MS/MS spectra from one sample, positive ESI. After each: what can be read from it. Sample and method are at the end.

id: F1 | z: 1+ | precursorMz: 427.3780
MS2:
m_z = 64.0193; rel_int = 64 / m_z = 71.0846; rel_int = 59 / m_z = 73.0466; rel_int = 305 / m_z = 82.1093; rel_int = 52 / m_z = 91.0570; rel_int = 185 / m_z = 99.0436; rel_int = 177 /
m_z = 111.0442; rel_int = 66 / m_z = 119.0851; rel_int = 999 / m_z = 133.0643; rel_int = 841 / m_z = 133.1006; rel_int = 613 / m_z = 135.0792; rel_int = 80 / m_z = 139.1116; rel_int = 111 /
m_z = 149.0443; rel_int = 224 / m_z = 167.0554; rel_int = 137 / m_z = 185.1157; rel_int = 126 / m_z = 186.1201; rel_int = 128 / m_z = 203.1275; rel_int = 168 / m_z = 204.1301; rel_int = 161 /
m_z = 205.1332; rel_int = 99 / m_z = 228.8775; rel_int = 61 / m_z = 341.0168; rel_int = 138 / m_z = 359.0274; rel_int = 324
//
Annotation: Likely formula C26H50O4 ([M+H]+, ion C26H51O4+). (p = 0.93). It comes off at 760 s.
Fragment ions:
  71.0846 C5H11+
  99.0436 C5H7O2+
  111.0442 C6H7O2+
  119.0851 C9H11+
  133.0643 C9H9O+
  133.1006 C10H13+
  135.0792 C9H11O+
  139.1116 C9H15O+
  203.1275 C10H19O4+
Candidates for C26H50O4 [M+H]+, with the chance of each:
  15% Dioctyl sebacate, CCCCCCCCOC(=O)CCCCCCCCC(=O)OCCCCCCCC
  7% bis (2ethylhexyl) sebacate, CCCCC(CC)COC(=O)CCCCCCCCC(=O)OCC(CC)CCCC
  78% not listed

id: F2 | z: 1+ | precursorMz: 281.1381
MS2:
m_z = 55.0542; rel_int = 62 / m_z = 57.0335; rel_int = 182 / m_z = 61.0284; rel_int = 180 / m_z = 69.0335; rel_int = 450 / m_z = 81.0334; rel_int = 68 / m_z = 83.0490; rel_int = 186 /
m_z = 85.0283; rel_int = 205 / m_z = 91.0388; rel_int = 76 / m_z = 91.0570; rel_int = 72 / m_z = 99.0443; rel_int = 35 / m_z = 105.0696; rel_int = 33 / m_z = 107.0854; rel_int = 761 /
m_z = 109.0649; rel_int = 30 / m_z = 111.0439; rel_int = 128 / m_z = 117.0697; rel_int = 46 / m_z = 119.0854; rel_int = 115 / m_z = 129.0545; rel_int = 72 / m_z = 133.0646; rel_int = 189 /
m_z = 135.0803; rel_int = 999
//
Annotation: Composition C15H21O5+; not identified further. (p = 1.00). It comes off at 751 s.
Fragment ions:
  55.0542 C4H7+
  57.0335 C3H5O+
  61.0284 C2H5O2+
  69.0335 C4H5O+
  81.0334 C5H5O+
  83.0490 C5H7O+ loss of C10H14O4
  85.0283 C4H5O2+ loss of C11H16O3
  91.0388 C3H7O3+ loss of C12H14O2
  107.0854 C8H11+ loss of C7H10O5
  111.0439 C6H7O2+ loss of C9H14O3
  117.0697 C9H9+ loss of C6H12O5
  119.0854 C9H11+ loss of C6H10O5
  129.0545 C6H9O3+ loss of C9H12O2
  133.0646 C9H9O+ loss of C6H12O4
  135.0803 C9H11O+ loss of C6H10O4
Candidates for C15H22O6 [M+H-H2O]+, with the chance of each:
  27% Cc1ccc(C2OC(CO)C(O)C(C(O)CO)O2)cc1C
  9% Cc1ccc(C2OCC(O)C(C(O)C(O)CO)O2)cc1C
  7% Cc1ccc(C2OCC(O)C(C(O)C(O)CO)O2)c(C)c1
  57% not listed

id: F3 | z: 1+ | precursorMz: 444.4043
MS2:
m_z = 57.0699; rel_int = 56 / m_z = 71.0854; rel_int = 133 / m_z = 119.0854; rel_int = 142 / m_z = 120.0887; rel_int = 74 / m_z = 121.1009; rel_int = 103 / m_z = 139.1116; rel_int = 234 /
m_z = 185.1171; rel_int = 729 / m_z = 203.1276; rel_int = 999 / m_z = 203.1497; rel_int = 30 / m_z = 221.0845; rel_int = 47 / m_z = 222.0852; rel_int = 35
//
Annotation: Likely formula C26H50O4 ([M+NH4]+, ion C26H54NO4+). Likely class: Fatty Acyls. (p = 0.95). It comes off at 752 s.
Fragment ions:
  57.0699 C4H9+
  71.0854 C5H11+
  119.0854 C9H11+
  121.1009 C9H13+
  139.1116 C9H15O+
  185.1171 C10H17O3+
  203.1276 C10H19O4+
Candidates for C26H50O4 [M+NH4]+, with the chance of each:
  22% bis (2ethylhexyl) sebacate, CCCCC(CC)COC(=O)CCCCCCCCC(=O)OCC(CC)CCCC
  8% Dioctyl sebacate, CCCCCCCCOC(=O)CCCCCCCCC(=O)OCCCCCCCC
  70% not listed

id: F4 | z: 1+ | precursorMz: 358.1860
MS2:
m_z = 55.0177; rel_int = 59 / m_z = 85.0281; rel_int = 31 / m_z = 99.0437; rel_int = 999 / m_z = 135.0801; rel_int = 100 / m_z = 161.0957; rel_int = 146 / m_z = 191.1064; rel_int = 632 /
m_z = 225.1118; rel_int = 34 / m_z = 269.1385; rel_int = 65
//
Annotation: Composition C17H28NO7+; not identified further. (p = 0.95). It comes off at 749 s.
Fragment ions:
  55.0177 C3H3O+
  99.0437 C5H7O2+
  135.0801 C9H11O+
  161.0957 C11H13O+ loss of C6H15NO6
  191.1064 C12H15O2+ loss of C5H13NO5
  269.1385 C14H21O5+ loss of C3H7NO2

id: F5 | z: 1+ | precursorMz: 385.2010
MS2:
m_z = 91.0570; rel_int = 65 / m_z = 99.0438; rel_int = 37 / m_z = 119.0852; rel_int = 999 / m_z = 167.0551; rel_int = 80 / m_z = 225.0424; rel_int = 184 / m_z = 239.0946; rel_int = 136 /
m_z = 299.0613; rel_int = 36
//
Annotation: Unassigned. It comes off at 762 s.

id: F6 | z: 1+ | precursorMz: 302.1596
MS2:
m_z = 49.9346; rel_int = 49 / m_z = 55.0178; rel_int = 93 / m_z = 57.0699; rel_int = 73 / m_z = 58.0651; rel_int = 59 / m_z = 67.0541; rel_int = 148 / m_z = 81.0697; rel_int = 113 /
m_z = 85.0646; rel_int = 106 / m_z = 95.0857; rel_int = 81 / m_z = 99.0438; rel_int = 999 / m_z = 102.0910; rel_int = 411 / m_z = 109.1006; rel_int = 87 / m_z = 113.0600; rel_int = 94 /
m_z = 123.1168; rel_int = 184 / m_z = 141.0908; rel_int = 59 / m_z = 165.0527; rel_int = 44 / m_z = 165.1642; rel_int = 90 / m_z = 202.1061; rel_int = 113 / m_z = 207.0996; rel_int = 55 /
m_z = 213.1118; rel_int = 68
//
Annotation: Composition C14H24NO6+; not identified further. (p = 0.94). It comes off at 755 s.
Fragment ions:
  55.0178 C3H3O+
  57.0699 C4H9+
  58.0651 C3H8N+
  67.0541 C5H7+
  81.0697 C6H9+
  85.0646 C5H9O+
  95.0857 C7H11+
  99.0438 C5H7O2+
  102.0910 C5H12NO+
  109.1006 C8H13+ loss of C6H11NO6
  113.0600 C6H9O2+ loss of C8H15NO4
  123.1168 C9H15+ loss of C5H9NO6
  141.0908 C8H13O2+ loss of C6H11NO4
  165.1642 C12H21+ loss of C2H3NO6
  202.1061 C9H16NO4+ loss of C5H8O2
  213.1118 C11H17O4+ loss of C3H7NO2

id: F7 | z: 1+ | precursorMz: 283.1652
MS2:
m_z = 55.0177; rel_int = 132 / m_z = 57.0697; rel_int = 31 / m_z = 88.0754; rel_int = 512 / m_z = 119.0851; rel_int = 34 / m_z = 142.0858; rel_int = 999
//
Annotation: Ion formula probably C14H23N2O4+. (p = 0.74). It comes off at 764 s.
Fragment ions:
  55.0177 C3H3O+
  88.0754 C4H10NO+ loss of C10H13NO3
  142.0858 C7H12NO2+ loss of C7H11NO2

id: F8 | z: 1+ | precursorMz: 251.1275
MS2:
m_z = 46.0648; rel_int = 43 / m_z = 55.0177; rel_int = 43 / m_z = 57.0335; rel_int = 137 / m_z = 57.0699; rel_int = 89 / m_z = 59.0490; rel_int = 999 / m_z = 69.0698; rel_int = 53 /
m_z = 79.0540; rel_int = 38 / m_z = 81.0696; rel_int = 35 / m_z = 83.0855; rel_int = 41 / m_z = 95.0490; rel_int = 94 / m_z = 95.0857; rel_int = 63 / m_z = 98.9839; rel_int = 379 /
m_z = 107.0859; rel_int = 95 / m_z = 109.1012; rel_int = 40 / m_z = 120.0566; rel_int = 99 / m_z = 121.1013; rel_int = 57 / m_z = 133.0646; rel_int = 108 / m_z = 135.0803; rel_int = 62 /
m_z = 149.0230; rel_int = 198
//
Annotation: Likely formula C14H18O4 ([M+H]+, ion C14H19O4+). (p = 0.91). It comes off at 762 s.
Fragment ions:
  55.0177 C3H3O+ loss of C11H16O3
  57.0335 C3H5O+ loss of C11H14O3
  57.0699 C4H9+ loss of C10H10O4
  59.0490 C3H7O+ loss of C11H12O3
  69.0698 C5H9+ loss of C9H10O4
  83.0855 C6H11+ loss of C8H8O4
  95.0490 C6H7O+ loss of C8H12O3
  95.0857 C7H11+ loss of C7H8O4
  107.0859 C8H11+ loss of C6H8O4
  121.1013 C9H13+ loss of C5H6O4
  133.0646 C9H9O+ loss of C5H10O3
  135.0803 C9H11O+ loss of C5H8O3
  149.0230 C8H5O3+ loss of C6H14O
Candidates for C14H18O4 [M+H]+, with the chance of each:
  27% Dipropyl phthalate, CCCOC(=O)c1ccccc1C(=O)OCCC
  6% CC1COC(c2ccc(C3OCC(C)O3)cc2)O1
  3% ethyl 2-(4-acetylphenoxy)-2-methylpropanoate, CCOC(=O)C(C)(C)Oc1ccc(C(C)=O)cc1
  3% CC(C)(O)C(=O)c1ccc(C(=O)C(C)(C)O)cc1
  61% not listed

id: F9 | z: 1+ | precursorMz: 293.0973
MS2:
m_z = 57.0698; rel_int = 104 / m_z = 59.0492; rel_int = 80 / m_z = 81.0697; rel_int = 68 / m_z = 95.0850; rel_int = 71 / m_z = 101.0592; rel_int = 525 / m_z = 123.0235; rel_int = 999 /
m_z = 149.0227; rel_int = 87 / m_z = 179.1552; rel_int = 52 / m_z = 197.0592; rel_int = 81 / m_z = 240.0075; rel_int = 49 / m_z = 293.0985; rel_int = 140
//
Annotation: Likely formula C19H13FO2 ([M+H]+, ion C19H14FO2+). Likely class: Benzene and substituted derivatives. (p = 0.97). It comes off at 763 s.
Fragment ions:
  59.0492 C3H7O+
  197.0592 C13H9O2+ loss of C6H5F
  293.0985 precursor
Candidates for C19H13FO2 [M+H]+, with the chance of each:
  13% (2-fluorophenyl)-(4-phenoxyphenyl)methanone, O=C(c1ccc(Oc2ccccc2)cc1)c1ccccc1F
  5% (4-fluorophenyl)-(4-phenoxyphenyl)methanone, O=C(c1ccc(F)cc1)c1ccc(Oc2ccccc2)cc1
  82% not listed

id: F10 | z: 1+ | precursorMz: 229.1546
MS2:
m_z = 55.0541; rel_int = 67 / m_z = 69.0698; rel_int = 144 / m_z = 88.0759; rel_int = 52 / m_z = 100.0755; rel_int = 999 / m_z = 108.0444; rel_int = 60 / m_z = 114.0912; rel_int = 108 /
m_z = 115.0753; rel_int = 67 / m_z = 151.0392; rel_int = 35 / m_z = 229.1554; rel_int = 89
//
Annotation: Ion formula probably C11H21N2O3+. (p = 0.81). It comes off at 754 s.
Fragment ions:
  55.0541 C4H7+ loss of C7H14N2O3
  69.0698 C5H9+ loss of C6H12N2O3
  88.0759 C4H10NO+ loss of C7H11NO2
  100.0755 C5H10NO+ loss of C6H11NO2
  108.0444 C6H6NO+ loss of C5H15NO2
  114.0912 C6H12NO+ loss of C5H9NO2
  115.0753 C6H11O2+ loss of C5H10N2O
  229.1554 precursor

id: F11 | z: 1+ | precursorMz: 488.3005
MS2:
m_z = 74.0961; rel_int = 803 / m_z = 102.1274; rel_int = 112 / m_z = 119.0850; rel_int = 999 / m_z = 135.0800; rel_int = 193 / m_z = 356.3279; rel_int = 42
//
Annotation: Ion formula probably C28H42NO6+. (p = 0.75). It comes off at 758 s.
Fragment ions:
  74.0961 C4H12N+
  102.1274 C6H16N+
  119.0850 C9H11+
  135.0800 C9H11O+

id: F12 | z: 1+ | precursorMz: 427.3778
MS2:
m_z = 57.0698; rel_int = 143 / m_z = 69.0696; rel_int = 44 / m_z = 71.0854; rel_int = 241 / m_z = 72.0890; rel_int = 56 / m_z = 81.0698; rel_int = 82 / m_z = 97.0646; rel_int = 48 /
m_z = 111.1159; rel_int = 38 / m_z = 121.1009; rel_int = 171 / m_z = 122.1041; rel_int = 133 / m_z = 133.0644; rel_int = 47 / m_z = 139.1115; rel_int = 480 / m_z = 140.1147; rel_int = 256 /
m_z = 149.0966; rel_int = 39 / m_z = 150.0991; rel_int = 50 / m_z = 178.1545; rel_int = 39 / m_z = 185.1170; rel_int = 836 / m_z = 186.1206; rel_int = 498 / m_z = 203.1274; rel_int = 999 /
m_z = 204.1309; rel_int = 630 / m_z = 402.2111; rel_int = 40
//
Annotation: Likely formula C26H50O4 ([M+H]+, ion C26H51O4+). Likely class: Fatty Acyls. (p = 0.99). It comes off at 746 s.
Fragment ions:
  57.0698 C4H9+
  69.0696 C5H9+
  71.0854 C5H11+
  81.0698 C6H9+
  97.0646 C6H9O+
  121.1009 C9H13+
  133.0644 C9H9O+
  139.1115 C9H15O+
  185.1170 C10H17O3+
  203.1274 C10H19O4+
Candidates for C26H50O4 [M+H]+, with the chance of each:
  10% bis (2ethylhexyl) sebacate, CCCCC(CC)COC(=O)CCCCCCCCC(=O)OCC(CC)CCCC
  10% Dioctyl sebacate, CCCCCCCCOC(=O)CCCCCCCCC(=O)OCCCCCCCC
  3% bis(6-methylheptyl) decanedioate, CC(C)CCCCCOC(=O)CCCCCCCCC(=O)OCCCCCC(C)C
  77% not listed

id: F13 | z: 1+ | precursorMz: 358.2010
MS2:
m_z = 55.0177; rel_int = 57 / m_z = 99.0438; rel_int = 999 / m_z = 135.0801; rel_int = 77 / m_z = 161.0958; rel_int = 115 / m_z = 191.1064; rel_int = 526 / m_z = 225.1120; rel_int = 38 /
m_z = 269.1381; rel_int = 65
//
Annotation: Composition C21H28NO4+; not identified further. Likely class: Benzene and substituted derivatives. (p = 1.00). It comes off at 746 s.
Fragment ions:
  55.0177 C3H3O+
  99.0438 C5H7O2+
  135.0801 C9H11O+
  161.0958 C11H13O+ loss of C10H15NO3
  191.1064 C12H15O2+ loss of C9H13NO2

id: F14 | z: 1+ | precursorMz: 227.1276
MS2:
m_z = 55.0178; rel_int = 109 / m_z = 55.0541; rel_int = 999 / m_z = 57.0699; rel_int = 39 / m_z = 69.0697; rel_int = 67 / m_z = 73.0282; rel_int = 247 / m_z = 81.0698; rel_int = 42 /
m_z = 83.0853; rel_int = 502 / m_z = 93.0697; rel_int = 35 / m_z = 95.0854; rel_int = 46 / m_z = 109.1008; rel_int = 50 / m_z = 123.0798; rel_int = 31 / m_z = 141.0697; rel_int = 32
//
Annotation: Composition C12H19O4+; not identified further. (p = 1.00). It comes off at 752 s.
Fragment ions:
  55.0178 C3H3O+ loss of C9H16O3
  55.0541 C4H7+ loss of C8H12O4
  69.0697 C5H9+ loss of C7H10O4
  73.0282 C3H5O2+ loss of C9H14O2
  81.0698 C6H9+ loss of C6H10O4
  83.0853 C6H11+ loss of C6H8O4
  95.0854 C7H11+ loss of C5H8O4
  109.1008 C8H13+ loss of C4H6O4

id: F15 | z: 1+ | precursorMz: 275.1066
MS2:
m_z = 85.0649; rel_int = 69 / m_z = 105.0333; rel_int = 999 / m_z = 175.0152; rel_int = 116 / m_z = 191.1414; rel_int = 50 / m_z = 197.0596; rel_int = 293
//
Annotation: Likely formula C19H14O2 ([M+H]+, ion C19H15O2+). (p = 0.97). It comes off at 757 s.
Fragment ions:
  105.0333 C7H5O+ loss of C12H10O
  197.0596 C13H9O2+ loss of C6H6
Candidates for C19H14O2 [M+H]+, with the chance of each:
  19% 4-Phenoxybenzophenone, O=C(c1ccccc1)c1ccc(Oc2ccccc2)cc1
  11% [4-(4-hydroxyphenyl)phenyl]-phenylmethanone, O=C(c1ccccc1)c1ccc(-c2ccc(O)cc2)cc1
  70% not listed

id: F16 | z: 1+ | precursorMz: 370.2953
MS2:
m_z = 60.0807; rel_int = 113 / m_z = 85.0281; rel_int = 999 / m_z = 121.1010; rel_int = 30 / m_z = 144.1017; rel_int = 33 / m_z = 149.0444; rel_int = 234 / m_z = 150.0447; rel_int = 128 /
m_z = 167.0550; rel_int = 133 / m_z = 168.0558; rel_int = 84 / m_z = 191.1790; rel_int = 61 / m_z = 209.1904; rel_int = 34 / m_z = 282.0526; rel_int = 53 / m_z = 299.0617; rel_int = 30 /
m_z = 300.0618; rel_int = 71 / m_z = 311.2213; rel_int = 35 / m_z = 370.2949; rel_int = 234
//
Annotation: CAR 14:1, C21H39NO4, [M+H]+; acylcarnitine by its class-specific fragments. It comes off at 753 s.
Fragment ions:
  60.0807 C3H10N+
  85.0281 C4H5O2+
  191.1790 C14H23+ loss of C7H17NO4
  370.2949 precursor

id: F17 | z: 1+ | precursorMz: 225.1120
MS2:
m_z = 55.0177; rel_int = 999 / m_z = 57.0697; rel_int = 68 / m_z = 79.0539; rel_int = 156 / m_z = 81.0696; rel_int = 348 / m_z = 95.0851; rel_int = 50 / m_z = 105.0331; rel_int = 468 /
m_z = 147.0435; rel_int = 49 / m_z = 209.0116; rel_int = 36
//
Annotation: Likely formula C12H16O4 ([M+H]+, ion C12H17O4+). (p = 0.92). It comes off at 747 s.
Fragment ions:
  55.0177 C3H3O+ loss of C9H14O3
  57.0697 C4H9+ loss of C8H8O4
  79.0539 C6H7+ loss of C6H10O4
  81.0696 C6H9+ loss of C6H8O4
  95.0851 C7H11+ loss of C5H6O4
  105.0331 C7H5O+ loss of C5H12O3
  147.0435 C9H7O2+ loss of C3H10O2
Candidates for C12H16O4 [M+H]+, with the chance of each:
  8% (2-prop-2-enoyloxycyclohexyl) prop-2-enoate, C=CC(=O)OC1CCCCC1OC(=O)C=C
  8% (4-prop-2-enoyloxycyclohexyl) prop-2-enoate, C=CC(=O)OC1CCC(OC(=O)C=C)CC1
  3% (3-prop-2-enoyloxycyclohexyl) prop-2-enoate, C=CC(=O)OC1CCCC(OC(=O)C=C)C1
  81% not listed

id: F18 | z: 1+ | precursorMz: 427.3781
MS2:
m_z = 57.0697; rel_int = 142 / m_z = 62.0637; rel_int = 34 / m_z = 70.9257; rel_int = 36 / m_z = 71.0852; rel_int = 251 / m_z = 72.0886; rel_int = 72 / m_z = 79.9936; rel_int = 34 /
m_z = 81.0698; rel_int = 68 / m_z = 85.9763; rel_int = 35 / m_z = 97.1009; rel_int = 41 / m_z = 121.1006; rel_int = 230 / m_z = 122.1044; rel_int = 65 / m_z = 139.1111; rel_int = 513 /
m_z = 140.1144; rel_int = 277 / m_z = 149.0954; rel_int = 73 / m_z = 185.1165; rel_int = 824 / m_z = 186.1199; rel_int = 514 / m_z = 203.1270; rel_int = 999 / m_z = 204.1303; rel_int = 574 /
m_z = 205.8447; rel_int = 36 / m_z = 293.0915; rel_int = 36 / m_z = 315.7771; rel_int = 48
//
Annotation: Likely formula C26H50O4 ([M+H]+, ion C26H51O4+). Likely class: Fatty Acyls. (p = 0.99). It comes off at 758 s.
Fragment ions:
  57.0697 C4H9+
  71.0852 C5H11+
  81.0698 C6H9+
  97.1009 C7H13+
  121.1006 C9H13+
  139.1111 C9H15O+
  149.0954 C10H13O+
  185.1165 C10H17O3+
  203.1270 C10H19O4+
Candidates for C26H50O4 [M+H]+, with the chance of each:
  10% bis (2ethylhexyl) sebacate, CCCCC(CC)COC(=O)CCCCCCCCC(=O)OCC(CC)CCCC
  10% Dioctyl sebacate, CCCCCCCCOC(=O)CCCCCCCCC(=O)OCCCCCCCC
  3% bis(6-methylheptyl) decanedioate, CC(C)CCCCCOC(=O)CCCCCCCCC(=O)OCCCCCC(C)C
  77% not listed

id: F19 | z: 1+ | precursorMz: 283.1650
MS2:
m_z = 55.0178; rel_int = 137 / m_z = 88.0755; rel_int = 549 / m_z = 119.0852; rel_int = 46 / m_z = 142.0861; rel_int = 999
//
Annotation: Ion formula probably C14H23N2O4+. (p = 0.74). It comes off at 752 s.
Fragment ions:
  55.0178 C3H3O+
  88.0755 C4H10NO+ loss of C10H13NO3
  119.0852 C9H11+ loss of C5H12N2O4
  142.0861 C7H12NO2+ loss of C7H11NO2

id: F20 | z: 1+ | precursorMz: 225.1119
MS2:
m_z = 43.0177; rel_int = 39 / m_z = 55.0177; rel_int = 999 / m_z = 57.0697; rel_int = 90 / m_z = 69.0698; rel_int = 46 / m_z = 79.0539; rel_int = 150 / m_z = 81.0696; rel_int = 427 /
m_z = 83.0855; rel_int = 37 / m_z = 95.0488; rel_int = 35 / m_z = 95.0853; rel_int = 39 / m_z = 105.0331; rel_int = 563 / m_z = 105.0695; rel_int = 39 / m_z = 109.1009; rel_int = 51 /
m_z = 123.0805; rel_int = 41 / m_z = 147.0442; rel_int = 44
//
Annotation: Composition C12H17O4+; not identified further. (p = 0.99). It comes off at 761 s.
Fragment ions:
  55.0177 C3H3O+ loss of C9H14O3
  57.0697 C4H9+ loss of C8H8O4
  69.0698 C5H9+ loss of C7H8O4
  79.0539 C6H7+ loss of C6H10O4
  81.0696 C6H9+ loss of C6H8O4
  105.0331 C7H5O+ loss of C5H12O3
  109.1009 C8H13+ loss of C4H4O4
  123.0805 C8H11O+ loss of C4H6O3
  147.0442 C9H7O2+ loss of C3H10O2

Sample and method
Organism: Homo sapiens
Mass spectrometer: Orbitrap Eclipse
Study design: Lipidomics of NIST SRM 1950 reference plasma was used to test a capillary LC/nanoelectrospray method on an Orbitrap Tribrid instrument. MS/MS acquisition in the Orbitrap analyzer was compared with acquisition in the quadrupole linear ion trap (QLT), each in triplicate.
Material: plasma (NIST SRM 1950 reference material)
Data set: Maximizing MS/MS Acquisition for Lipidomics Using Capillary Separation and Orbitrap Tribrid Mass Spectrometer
